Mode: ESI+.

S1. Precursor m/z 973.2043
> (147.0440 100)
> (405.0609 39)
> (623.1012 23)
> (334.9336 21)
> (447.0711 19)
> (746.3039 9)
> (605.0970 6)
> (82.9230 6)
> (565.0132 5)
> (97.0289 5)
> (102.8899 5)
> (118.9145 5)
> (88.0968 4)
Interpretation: No annotation. Elutes at 5.8 min.

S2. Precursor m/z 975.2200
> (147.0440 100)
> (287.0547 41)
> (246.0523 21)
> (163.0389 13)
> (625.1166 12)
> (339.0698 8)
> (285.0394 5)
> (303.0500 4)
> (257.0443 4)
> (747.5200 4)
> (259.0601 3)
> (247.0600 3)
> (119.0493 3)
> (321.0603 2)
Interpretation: No annotation. Elutes at 5.8 min.

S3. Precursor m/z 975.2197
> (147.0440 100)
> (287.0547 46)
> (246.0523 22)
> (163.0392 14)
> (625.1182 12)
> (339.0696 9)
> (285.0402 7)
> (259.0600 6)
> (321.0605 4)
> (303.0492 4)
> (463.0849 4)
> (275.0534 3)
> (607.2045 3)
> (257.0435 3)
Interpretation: Unknown. Elutes at 5.9 min.

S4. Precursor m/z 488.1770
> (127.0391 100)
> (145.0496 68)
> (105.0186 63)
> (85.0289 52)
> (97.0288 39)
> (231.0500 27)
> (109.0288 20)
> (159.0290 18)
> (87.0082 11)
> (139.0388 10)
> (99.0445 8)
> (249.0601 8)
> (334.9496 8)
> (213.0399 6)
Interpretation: C21H30NO12+; most likely C21H26O12 as [M+NH4]+. No structure assigned. Elutes at 5.9 min.
Peak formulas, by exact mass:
  m/z 85.0289 C4H5O2+
  m/z 87.0082 C3H3O3+
  m/z 97.0288 C5H5O2+
  m/z 99.0445 C5H7O2+
  m/z 105.0186 C3H5O4+
  m/z 109.0288 C6H5O2+
  m/z 127.0391 C6H7O3+
  m/z 139.0388 C7H7O3+
  m/z 145.0496 C6H9O4+
  m/z 159.0290 C6H7O5+
  m/z 213.0399 C9H9O6+
  m/z 231.0500 C9H11O7+
  m/z 249.0601 C9H13O8+

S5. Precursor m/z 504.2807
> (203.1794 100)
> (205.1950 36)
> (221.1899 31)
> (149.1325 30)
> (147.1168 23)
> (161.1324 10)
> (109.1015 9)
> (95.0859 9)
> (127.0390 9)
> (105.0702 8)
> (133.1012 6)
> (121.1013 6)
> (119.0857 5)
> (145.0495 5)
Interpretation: C24H42NO10+; most likely C24H38O10 as [M+NH4]+. No structure assigned. Likely class: Prenol lipids. Elutes at 6.1 min.
Peak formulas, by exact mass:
  m/z 95.0859 C7H11+
  m/z 105.0702 C8H9+
  m/z 109.1015 C8H13+
  m/z 119.0857 C9H11+
  m/z 121.1013 C9H13+
  m/z 127.0390 C6H7O3+
  m/z 133.1012 C10H13+
  m/z 145.0495 C6H9O4+
  m/z 147.1168 C11H15+
  m/z 149.1325 C11H17+
  m/z 161.1324 C12H17+
  m/z 203.1794 C15H23+
  m/z 205.1950 C15H25+
  m/z 221.1899 C15H25O+

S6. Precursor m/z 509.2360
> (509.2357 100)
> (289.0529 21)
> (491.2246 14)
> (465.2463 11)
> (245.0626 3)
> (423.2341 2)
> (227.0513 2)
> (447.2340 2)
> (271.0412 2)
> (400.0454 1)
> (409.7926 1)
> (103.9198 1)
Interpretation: C24H38NaO10+; most likely C24H38O10 as [M+Na]+. No structure assigned. Elutes at 6.1 min.
Peak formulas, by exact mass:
  m/z 245.0626 C8H14NaO7+
  m/z 271.0412 C9H12NaO8+
  m/z 289.0529 C9H14NaO9+
  m/z 423.2341 C21H36NaO7+ loss of C3H2O3
  m/z 447.2340 C23H36NaO7+ loss of CH2O3
  m/z 465.2463 C23H38NaO8+ loss of CO2
  m/z 491.2246 C24H36NaO9+ loss of H2O
  m/z 509.2357 precursor

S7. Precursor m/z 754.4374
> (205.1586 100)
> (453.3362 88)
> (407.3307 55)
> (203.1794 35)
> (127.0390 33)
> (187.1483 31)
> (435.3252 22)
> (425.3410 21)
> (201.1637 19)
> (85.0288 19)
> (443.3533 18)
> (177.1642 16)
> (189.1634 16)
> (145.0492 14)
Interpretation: C39H64NO13+; most likely C39H60O13 as [M+NH4]+. No structure assigned. Likely class: Prenol lipids. Elutes at 6.1 min.
Peak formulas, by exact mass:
  m/z 85.0288 C4H5O2+
  m/z 127.0390 C6H7O3+
  m/z 145.0492 C6H9O4+
  m/z 177.1642 C13H21+
  m/z 187.1483 C14H19+
  m/z 189.1634 C14H21+
  m/z 201.1637 C15H21+
  m/z 203.1794 C15H23+
  m/z 205.1586 C14H21O+
  m/z 407.3307 C29H43O+
  m/z 425.3410 C29H45O2+
  m/z 435.3252 C30H43O2+
  m/z 443.3533 C29H47O3+
  m/z 453.3362 C30H45O3+

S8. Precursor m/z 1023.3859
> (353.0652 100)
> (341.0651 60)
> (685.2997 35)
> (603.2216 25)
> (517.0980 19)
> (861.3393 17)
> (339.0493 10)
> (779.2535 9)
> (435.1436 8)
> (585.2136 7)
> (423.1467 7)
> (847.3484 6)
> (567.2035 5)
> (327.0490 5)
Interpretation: Unknown. Elutes at 6.5 min.

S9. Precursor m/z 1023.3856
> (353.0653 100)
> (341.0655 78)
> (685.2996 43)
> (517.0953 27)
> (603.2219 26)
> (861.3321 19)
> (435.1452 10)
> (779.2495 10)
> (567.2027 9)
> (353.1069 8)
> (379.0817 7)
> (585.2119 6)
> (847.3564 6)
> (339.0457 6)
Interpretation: Unassigned. Elutes at 6.5 min.

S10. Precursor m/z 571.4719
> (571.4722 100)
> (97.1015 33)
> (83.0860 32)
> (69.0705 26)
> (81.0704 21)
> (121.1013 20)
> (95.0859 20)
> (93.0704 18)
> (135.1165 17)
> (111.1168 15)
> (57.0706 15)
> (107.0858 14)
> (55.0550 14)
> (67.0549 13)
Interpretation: Composition C37H63O4+; not identified further. Likely class: Glycerolipids. Elutes at 6.8 min.
Peak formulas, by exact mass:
  m/z 55.0550 C4H7+
  m/z 57.0706 C4H9+
  m/z 67.0549 C5H7+
  m/z 69.0705 C5H9+
  m/z 81.0704 C6H9+
  m/z 83.0860 C6H11+
  m/z 93.0704 C7H9+
  m/z 95.0859 C7H11+
  m/z 97.1015 C7H13+
  m/z 107.0858 C8H11+
  m/z 111.1168 C8H15+
  m/z 121.1013 C9H13+
  m/z 135.1165 C10H15+
  m/z 571.4722 precursor

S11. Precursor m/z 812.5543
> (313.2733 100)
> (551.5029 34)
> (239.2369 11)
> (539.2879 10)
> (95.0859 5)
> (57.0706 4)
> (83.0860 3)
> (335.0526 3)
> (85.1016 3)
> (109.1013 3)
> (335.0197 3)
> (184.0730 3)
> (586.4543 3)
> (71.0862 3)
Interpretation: SQDG 16:0_16:0, C41H78O12S, [M+NH4]+; sulfoquinovosyldiacylglycerol by its class-specific fragments. Elutes at 7.1 min.
Peak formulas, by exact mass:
  m/z 57.0706 C4H9+
  m/z 95.0859 C7H11+
  m/z 239.2369 C16H31O+
  m/z 313.2733 C19H37O3+
  m/z 539.2879 C25H47O10S+
  m/z 551.5029 C35H67O4+

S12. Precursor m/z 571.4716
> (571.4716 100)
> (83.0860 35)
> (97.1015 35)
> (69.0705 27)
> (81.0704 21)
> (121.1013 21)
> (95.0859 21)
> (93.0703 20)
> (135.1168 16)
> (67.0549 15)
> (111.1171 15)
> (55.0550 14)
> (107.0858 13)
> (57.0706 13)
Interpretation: Composition C37H63O4+; not identified further. Elutes at 7.2 min.
Peak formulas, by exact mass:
  m/z 55.0550 C4H7+
  m/z 57.0706 C4H9+
  m/z 67.0549 C5H7+
  m/z 69.0705 C5H9+
  m/z 81.0704 C6H9+
  m/z 83.0860 C6H11+
  m/z 93.0703 C7H9+
  m/z 95.0859 C7H11+
  m/z 97.1015 C7H13+
  m/z 107.0858 C8H11+
  m/z 111.1171 C8H15+
  m/z 121.1013 C9H13+
  m/z 135.1168 C10H15+
  m/z 571.4716 precursor

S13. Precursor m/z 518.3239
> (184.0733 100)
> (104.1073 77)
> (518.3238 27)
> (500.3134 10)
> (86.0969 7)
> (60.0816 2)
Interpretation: [M+H]+ of LPC 18:3, C26H48NO7P (rule-based lipid annotation). Elutes at 7.6 min.
Peak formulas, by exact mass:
  m/z 86.0969 C5H12N+
  m/z 104.1073 C5H14NO+
  m/z 184.0733 C5H15NO4P+
  m/z 500.3134 C26H47NO6P+ loss of H2O
  m/z 518.3238 precursor

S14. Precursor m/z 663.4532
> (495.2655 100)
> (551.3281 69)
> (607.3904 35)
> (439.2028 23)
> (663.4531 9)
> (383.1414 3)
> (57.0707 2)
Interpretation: Neutral formula C42H63O4P ([M+H]+); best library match Tris(2,4-di-tert-butylphenyl)phosphate, SMILES CC(C)(C)c1ccc(OP(=O)(Oc2ccc(C(C)(C)C)cc2C(C)(C)C)Oc2ccc(C(C)(C)C)cc2C(C)(C)C)c(C(C)(C)C)c1. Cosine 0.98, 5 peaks. Elutes at 7.9 min.
Peak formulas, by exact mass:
  m/z 383.1414 C22H24O4P+
  m/z 439.2028 C26H32O4P+
  m/z 495.2655 C30H40O4P+ loss of C12H24
  m/z 551.3281 C34H48O4P+ loss of C8H16
  m/z 607.3904 C38H56O4P+ loss of C4H8
  m/z 663.4531 precursor

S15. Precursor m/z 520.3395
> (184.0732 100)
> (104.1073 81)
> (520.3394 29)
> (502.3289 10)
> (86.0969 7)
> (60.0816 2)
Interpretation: [M+H]+ of LPC 18:2, C26H50NO7P (rule-based lipid annotation). Elutes at 7.9 min.
Peak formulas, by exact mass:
  m/z 86.0969 C5H12N+
  m/z 104.1073 C5H14NO+
  m/z 184.0732 C5H15NO4P+
  m/z 502.3289 C26H49NO6P+ loss of H2O
  m/z 520.3394 precursor

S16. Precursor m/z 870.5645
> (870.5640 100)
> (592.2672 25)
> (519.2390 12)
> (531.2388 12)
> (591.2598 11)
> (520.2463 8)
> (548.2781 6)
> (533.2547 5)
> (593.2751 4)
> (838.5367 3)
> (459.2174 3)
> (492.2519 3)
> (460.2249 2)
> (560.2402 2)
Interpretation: Unknown. Elutes at 8.1 min.

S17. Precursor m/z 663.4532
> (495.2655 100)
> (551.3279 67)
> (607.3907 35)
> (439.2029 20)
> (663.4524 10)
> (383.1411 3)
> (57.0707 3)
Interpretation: [M+H]+, C42H63O4P, O(c1ccc(C(C)(C)C)cc1C(C)(C)C)P(=O)(Oc1ccc(C(C)(C)C)cc1C(C)(C)C)Oc1ccc(C(C)(C)C)cc1C(C)(C)C, Tris(2,4-di-tert-butylphenyl)phosphate [level 2]. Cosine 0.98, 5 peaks. Elutes at 8.4 min.
Peak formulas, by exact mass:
  m/z 383.1411 C22H24O4P+
  m/z 439.2029 C26H32O4P+
  m/z 495.2655 C30H40O4P+ loss of C12H24
  m/z 551.3279 C34H48O4P+ loss of C8H16
  m/z 607.3907 C38H56O4P+ loss of C4H8
  m/z 663.4524 precursor

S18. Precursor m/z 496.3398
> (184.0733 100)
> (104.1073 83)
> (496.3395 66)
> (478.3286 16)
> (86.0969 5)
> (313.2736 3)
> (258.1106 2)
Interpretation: Level 3: LPC 16:0 | C24H50NO7P | [M+H]+. Elutes at 8.5 min.
Peak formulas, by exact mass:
  m/z 86.0969 C5H12N+
  m/z 104.1073 C5H14NO+
  m/z 184.0733 C5H15NO4P+
  m/z 478.3286 C24H49NO6P+ loss of H2O
  m/z 496.3395 precursor

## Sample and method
Species: Salvia verticillata
Acquired on: Orbitrap Fusion
Study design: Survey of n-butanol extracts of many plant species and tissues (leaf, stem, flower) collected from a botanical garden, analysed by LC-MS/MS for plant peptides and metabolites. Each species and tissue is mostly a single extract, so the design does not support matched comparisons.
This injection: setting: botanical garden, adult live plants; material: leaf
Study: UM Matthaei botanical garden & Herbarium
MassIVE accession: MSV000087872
